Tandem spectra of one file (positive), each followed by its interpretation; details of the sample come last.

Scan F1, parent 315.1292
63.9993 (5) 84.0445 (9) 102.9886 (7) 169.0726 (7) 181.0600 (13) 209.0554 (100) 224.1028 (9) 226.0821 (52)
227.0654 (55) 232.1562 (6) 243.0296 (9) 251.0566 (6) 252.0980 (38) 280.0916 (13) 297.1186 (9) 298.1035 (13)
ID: Ion formula C12H19N4O6+; adduct and structure open. Retention time: 5.1 min.
Chance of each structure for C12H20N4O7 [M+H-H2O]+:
  Asp-Gln-Ala, CC(NC(=O)C(CCC(N)=O)NC(=O)C(N)CC(=O)O)C(=O)O: 7%
  Glu-Asn-Ala, CC(NC(=O)C(CC(N)=O)NC(=O)C(N)CCC(=O)O)C(=O)O: 5%
  Gln-Asp-Ala, CC(NC(=O)C(CC(=O)O)NC(=O)C(N)CCC(N)=O)C(=O)O: 4%
  something else: 84%
Assigned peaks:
  298.1035: C12H16N3O6+ (NH3 lost)
  297.1186: C12H17N4O5+ (H2O lost)
  280.0916: C12H14N3O5+ (H2O + NH3 lost)
  252.0980: C11H14N3O4+ (CH5NO2 lost)
  227.0654: C9H11N2O5+ (C3H8N2O lost)
  226.0821: C9H12N3O4+ (C3H7NO2 lost)
  224.1028: C10H14N3O3+ (C2H5NO3 lost)
  209.0554: C9H9N2O4+
  181.0600: C8H9N2O3+
  169.0726: C6H9N4O2+
  84.0445: C4H6NO+

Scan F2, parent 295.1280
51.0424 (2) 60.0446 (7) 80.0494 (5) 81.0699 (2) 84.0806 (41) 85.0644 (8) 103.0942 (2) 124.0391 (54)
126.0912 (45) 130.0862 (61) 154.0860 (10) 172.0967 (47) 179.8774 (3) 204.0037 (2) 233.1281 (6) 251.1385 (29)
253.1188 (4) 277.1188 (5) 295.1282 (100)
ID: C14H19N2O5+; most likely C14H18N2O5 as [M+H]+. No structure assigned. Class: Carboxylic acids and derivatives. Retention time: 5.6 min.
Chance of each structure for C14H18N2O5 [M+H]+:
  CC(=O)NC(CCCC[n+]1cccc(C(=O)[O-])c1)C(=O)O (in silico): 16%
  something else: 84%
Assigned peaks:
  295.1282: C14H19N2O5+ (precursor)
  277.1188: C14H17N2O4+ (H2O lost)
  253.1188: C12H17N2O4+ (C2H2O lost)
  251.1385: C13H19N2O3+ (CO2 lost)
  233.1281: C13H17N2O2+ (CH2O3 lost)
  172.0967: C8H14NO3+
  154.0860: C8H12NO2+
  130.0862: C6H12NO2+
  126.0912: C7H12NO+
  124.0391: C6H6NO2+
  85.0644: C5H9O+
  84.0806: C5H10N+
  80.0494: C5H6N+
  60.0446: C2H6NO+

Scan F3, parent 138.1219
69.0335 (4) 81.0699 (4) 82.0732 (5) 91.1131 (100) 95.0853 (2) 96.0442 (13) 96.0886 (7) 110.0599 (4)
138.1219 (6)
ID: Unassigned. Retention time: 5.0 min.

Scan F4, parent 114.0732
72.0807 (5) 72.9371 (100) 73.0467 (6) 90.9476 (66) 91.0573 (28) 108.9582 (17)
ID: No confident match or formula. Retention time: 5.2 min.

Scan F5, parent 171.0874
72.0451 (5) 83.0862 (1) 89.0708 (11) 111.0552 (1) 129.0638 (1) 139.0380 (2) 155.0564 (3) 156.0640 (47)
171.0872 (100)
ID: Ion formula C6H11N4O2+; adduct and structure open. Retention time: 5.3 min.
Assigned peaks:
  171.0872: C6H11N4O2+ (precursor)
  156.0640: C5H8N4O2+•
  155.0564: C5H7N4O2+ (CH4 lost)
  89.0708: C3H9N2O+ (C3H2N2O lost)
  72.0451: C3H6NO+ (C3H5N3O lost)

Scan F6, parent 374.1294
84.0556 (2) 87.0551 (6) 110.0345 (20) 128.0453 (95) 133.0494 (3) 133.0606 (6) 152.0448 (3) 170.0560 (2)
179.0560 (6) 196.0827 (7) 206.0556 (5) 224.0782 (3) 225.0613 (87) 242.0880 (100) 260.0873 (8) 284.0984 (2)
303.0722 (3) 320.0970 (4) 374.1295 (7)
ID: C13H20N5O8+; most likely C13H19N5O8 as [M+H]+. No structure assigned. Class: Purine nucleosides. Retention time: 5.6 min.
Chance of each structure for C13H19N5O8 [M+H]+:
  NC(=O)CC(NC(=O)c1ncn(C2OC(CO)C(O)C2O)c1N)C(=O)O (in silico): 20%
  Nc1c(C(=O)NC(=O)CC(N)C(=O)O)ncn1C1OC(CO)C(O)C1O (in silico): 3%
  something else: 77%
Assigned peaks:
  374.1295: C13H20N5O8+ (precursor)
  260.0873: C9H14N3O6+
  242.0880: C8H12N5O4+
  225.0613: C8H9N4O4+
  206.0556: C9H8N3O3+
  196.0827: C7H10N5O2+
  179.0560: C7H7N4O2+
  133.0606: C4H9N2O3+
  128.0453: C4H6N3O2+
  110.0345: C4H4N3O+
  87.0551: C3H7N2O+

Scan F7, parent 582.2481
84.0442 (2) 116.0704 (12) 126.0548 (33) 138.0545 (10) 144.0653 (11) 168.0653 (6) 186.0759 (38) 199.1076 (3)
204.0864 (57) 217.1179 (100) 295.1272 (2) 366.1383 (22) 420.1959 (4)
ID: C23H40N3O14+; most likely C23H39N3O14 as [M+H]+. No structure assigned. Class: Organooxygen compounds. Retention time: 5.3 min.
Chance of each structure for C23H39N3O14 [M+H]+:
  CC(=O)NC1C(OC(C)C(N)C(=O)N2CCCC2C(=O)O)OC(CO)C(O)C1OC1OC(CO)C(O)C(O)C1O (in silico): 16%
  something else: 84%
Assigned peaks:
  366.1383: C14H24NO10+
  217.1179: C9H17N2O4+
  204.0864: C8H14NO5+
  186.0759: C8H12NO4+
  168.0653: C8H10NO3+
  144.0653: C6H10NO3+
  138.0545: C7H8NO2+
  126.0548: C6H8NO2+
  116.0704: C5H10NO2+

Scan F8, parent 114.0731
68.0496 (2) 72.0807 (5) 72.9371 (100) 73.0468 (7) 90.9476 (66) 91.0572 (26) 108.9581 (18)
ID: Unknown. Retention time: 5.4 min.

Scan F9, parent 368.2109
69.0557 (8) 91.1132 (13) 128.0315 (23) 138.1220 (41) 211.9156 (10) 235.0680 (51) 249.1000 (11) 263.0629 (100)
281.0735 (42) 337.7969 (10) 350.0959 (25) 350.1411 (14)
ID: Not annotated. Retention time: 5.1 min.

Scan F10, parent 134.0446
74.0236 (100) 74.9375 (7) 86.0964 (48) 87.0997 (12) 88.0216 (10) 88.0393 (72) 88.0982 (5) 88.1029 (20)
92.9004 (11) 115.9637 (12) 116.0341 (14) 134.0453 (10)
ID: Aspartic acid, NC(CC(=O)O)C(=O)O; C4H7NO4, [M+H]+. No standard was run. Class: Carboxylic acids and derivatives. Retention time: 5.0 min.
Chance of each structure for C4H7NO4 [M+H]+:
  Aspartic acid, NC(CC(=O)O)C(=O)O: 92%
  something else: 8%
Assigned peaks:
  134.0453: C4H8NO4+ (precursor)
  116.0341: C4H6NO3+ (H2O lost)
  88.0393: C3H6NO2+ (CH2O2 lost)
  74.0236: C2H4NO2+ (C2H4O2 lost)

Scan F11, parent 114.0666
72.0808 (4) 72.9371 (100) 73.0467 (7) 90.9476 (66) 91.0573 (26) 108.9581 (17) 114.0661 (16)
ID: No confident match or formula. Retention time: 5.0 min.

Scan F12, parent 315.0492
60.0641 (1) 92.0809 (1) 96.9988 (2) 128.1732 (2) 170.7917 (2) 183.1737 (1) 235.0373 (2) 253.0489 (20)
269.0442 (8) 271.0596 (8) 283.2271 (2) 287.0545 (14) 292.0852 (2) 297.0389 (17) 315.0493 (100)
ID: Ion formula C16H11O7+; adduct and structure open. Retention time: 5.5 min.
Assigned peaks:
  315.0493: C16H11O7+ (precursor)
  297.0389: C16H9O6+ (H2O lost)
  287.0545: C15H11O6+ (CO lost)
  271.0596: C15H11O5+ (CO2 lost)
  269.0442: C15H9O5+ (CH2O2 lost)
  253.0489: C15H9O4+ (CH2O3 lost)

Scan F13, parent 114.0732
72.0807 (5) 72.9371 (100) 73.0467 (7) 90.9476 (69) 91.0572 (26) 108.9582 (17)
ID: Unknown. Retention time: 5.7 min.

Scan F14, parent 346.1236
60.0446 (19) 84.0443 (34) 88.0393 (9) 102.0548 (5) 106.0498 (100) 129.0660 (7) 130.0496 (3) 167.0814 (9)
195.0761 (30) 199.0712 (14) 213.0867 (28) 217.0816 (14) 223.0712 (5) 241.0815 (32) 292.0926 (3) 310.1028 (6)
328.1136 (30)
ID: Ion formula C13H20N3O8+; adduct and structure open. Retention time: 5.1 min.
Assigned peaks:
  328.1136: C13H18N3O7+ (H2O lost)
  310.1028: C13H16N3O6+ (2 H2O lost)
  241.0815: C10H13N2O5+
  223.0712: C10H11N2O4+
  217.0816: C8H13N2O5+
  213.0867: C9H13N2O4+
  199.0712: C8H11N2O4+
  195.0761: C9H11N2O3+
  167.0814: C8H11N2O2+
  129.0660: C5H9N2O2+
  106.0498: C3H8NO3+
  102.0548: C4H8NO2+
  88.0393: C3H6NO2+
  84.0443: C4H6NO+
  60.0446: C2H6NO+

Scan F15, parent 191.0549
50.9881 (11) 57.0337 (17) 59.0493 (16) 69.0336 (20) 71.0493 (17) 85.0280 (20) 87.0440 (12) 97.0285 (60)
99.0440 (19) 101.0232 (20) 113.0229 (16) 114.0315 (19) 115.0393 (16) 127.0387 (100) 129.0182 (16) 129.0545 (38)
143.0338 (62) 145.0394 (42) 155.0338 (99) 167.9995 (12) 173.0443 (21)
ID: Ion formula C7H11O6+; adduct and structure open. Retention time: 5.3 min.
Assigned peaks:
  173.0443: C7H9O5+ (H2O lost)
  155.0338: C7H7O4+ (2 H2O lost)
  143.0338: C6H7O4+ (CH4O2 lost)
  129.0545: C6H9O3+ (CH2O3 lost)
  129.0182: C5H5O4+ (C2H6O2 lost)
  127.0387: C6H7O3+ (CH2O2 + H2O lost)
  115.0393: C5H7O3+ (C2H4O3 lost)
  113.0229: C5H5O3+ (C2H6O3 lost)
  101.0232: C4H5O3+ (C3H6O3 lost)
  99.0440: C5H7O2+ (C2H4O4 lost)
  97.0285: C5H5O2+ (C2H6O4 lost)
  87.0440: C4H7O2+
  85.0280: C4H5O2+
  71.0493: C4H7O+
  69.0336: C4H5O+
  59.0493: C3H7O+
  57.0337: C3H5O+

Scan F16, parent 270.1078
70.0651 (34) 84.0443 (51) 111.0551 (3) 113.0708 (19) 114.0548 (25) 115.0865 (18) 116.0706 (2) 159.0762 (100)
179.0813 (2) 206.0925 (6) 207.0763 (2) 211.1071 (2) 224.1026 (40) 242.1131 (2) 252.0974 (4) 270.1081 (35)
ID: Ion formula C11H16N3O5+; adduct and structure open. Class: Carboxylic acids and derivatives. Retention time: 4.8 min.
Assigned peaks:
  270.1081: C11H16N3O5+ (precursor)
  224.1026: C10H14N3O3+ (CH2O2 lost)
  206.0925: C10H12N3O2+ (CH2O2 + H2O lost)
  159.0762: C6H11N2O3+
  115.0865: C5H11N2O+
  114.0548: C5H8NO2+
  113.0708: C5H9N2O+
  84.0443: C4H6NO+
  70.0651: C4H8N+

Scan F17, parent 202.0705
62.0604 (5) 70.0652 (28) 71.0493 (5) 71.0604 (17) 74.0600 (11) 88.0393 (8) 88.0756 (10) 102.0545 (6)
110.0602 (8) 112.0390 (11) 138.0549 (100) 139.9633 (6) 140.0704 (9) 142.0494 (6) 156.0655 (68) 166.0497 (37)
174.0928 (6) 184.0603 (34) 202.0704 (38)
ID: Ion formula C8H12NO5+; adduct and structure open. Class: Carboxylic acids and derivatives. Retention time: 5.2 min.
Assigned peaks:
  202.0704: C8H12NO5+ (precursor)
  184.0603: C8H10NO4+ (H2O lost)
  166.0497: C8H8NO3+ (2 H2O lost)
  156.0655: C7H10NO3+ (CH2O2 lost)
  142.0494: C6H8NO3+ (C2H4O2 lost)
  140.0704: C7H10NO2+ (CH2O3 lost)
  138.0549: C7H8NO2+ (CH2O2 + H2O lost)
  112.0390: C5H6NO2+ (C3H6O3 lost)
  110.0602: C6H8NO+ (C2H4O4 lost)
  102.0545: C4H8NO2+
  88.0756: C4H10NO+
  88.0393: C3H6NO2+
  74.0600: C3H8NO+
  71.0493: C4H7O+
  70.0652: C4H8N+
  62.0604: C2H8NO+

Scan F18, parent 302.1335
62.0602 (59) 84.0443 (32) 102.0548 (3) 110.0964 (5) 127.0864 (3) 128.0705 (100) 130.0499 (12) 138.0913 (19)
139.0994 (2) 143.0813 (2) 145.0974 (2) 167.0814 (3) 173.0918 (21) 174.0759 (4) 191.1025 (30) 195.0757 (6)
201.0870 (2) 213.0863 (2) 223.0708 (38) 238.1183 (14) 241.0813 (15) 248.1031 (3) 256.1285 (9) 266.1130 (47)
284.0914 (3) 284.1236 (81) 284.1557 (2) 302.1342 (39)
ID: Ion formula C12H20N3O6+; adduct and structure open. Class: Carboxylic acids and derivatives. Retention time: 5.4 min.
Assigned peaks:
  302.1342: C12H20N3O6+ (precursor)
  284.1236: C12H18N3O5+ (H2O lost)
  266.1130: C12H16N3O4+ (2 H2O lost)
  256.1285: C11H18N3O4+ (CH2O2 lost)
  241.0813: C10H13N2O5+ (C2H7NO lost)
  238.1183: C11H16N3O3+ (CH2O2 + H2O lost)
  223.0708: C10H11N2O4+ (C2H9NO2 lost)
  195.0757: C9H11N2O3+
  191.1025: C7H15N2O4+
  174.0759: C7H12NO4+
  173.0918: C7H13N2O3+
  138.0913: C8H12NO+
  130.0499: C5H8NO3+
  128.0705: C6H10NO2+
  110.0964: C7H12N+
  84.0443: C4H6NO+
  62.0602: C2H8NO+

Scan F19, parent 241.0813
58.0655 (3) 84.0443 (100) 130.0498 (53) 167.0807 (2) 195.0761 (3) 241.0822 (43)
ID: Ion formula C10H13N2O5+; adduct and structure open. Class: Carboxylic acids and derivatives. Retention time: 5.6 min.
Assigned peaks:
  241.0822: C10H13N2O5+ (precursor)
  130.0498: C5H8NO3+
  84.0443: C4H6NO+

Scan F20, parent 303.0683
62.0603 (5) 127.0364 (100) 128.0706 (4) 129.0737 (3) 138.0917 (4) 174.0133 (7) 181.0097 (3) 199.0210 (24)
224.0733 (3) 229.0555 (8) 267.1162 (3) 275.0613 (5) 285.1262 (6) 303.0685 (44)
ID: C10H16NaO9+; most likely C10H16O9 as [M+Na]+. No structure assigned. Retention time: 5.5 min.
Chance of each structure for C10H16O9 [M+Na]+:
  CC(COC1OC(C(=O)O)C(O)C(O)C1O)C(=O)O: 13%
  CC(CC(=O)O)OC1OC(C(=O)O)C(O)C(O)C1O: 10%
  O=C(O)CCCOC1OC(C(=O)O)C(O)C(O)C1O: 5%
  something else: 72%
Assigned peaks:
  303.0685: C10H16NaO9+ (precursor)
  229.0555: C6H13O9+ (C4H3Na lost)
  199.0210: C6H8NaO6+
  127.0364: C4H8NaO3+

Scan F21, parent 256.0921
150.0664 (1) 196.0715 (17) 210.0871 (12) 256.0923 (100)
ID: C10H14N3O5+; most likely C10H13N3O5 as [M+H]+. No structure assigned. Retention time: 5.3 min.
Assigned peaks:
  256.0923: C10H14N3O5+ (precursor)
  210.0871: C9H12N3O3+ (CH2O2 lost)
  196.0715: C8H10N3O3+ (C2H4O2 lost)
  150.0664: C7H8N3O+

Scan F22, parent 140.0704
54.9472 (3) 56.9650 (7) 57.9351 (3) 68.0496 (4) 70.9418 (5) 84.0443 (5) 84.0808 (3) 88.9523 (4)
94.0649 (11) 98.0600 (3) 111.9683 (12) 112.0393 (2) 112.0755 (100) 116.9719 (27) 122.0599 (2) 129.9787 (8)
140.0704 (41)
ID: Ion formula C7H10NO2+; adduct and structure open. Possibly formed in the source. Retention time: 5.2 min.
Assigned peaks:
  140.0704: C7H10NO2+ (precursor)
  112.0755: C6H10NO+ (CO lost)
  94.0649: C6H8N+ (CH2O2 lost)
  84.0443: C4H6NO+ (C3H4O lost)
  68.0496: C4H6N+ (C3H4O2 lost)

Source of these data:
Species: Homo sapiens
Sample: material: meconium; method: LC-MS/MS positive, data-dependent MS2 setting IE2
Project: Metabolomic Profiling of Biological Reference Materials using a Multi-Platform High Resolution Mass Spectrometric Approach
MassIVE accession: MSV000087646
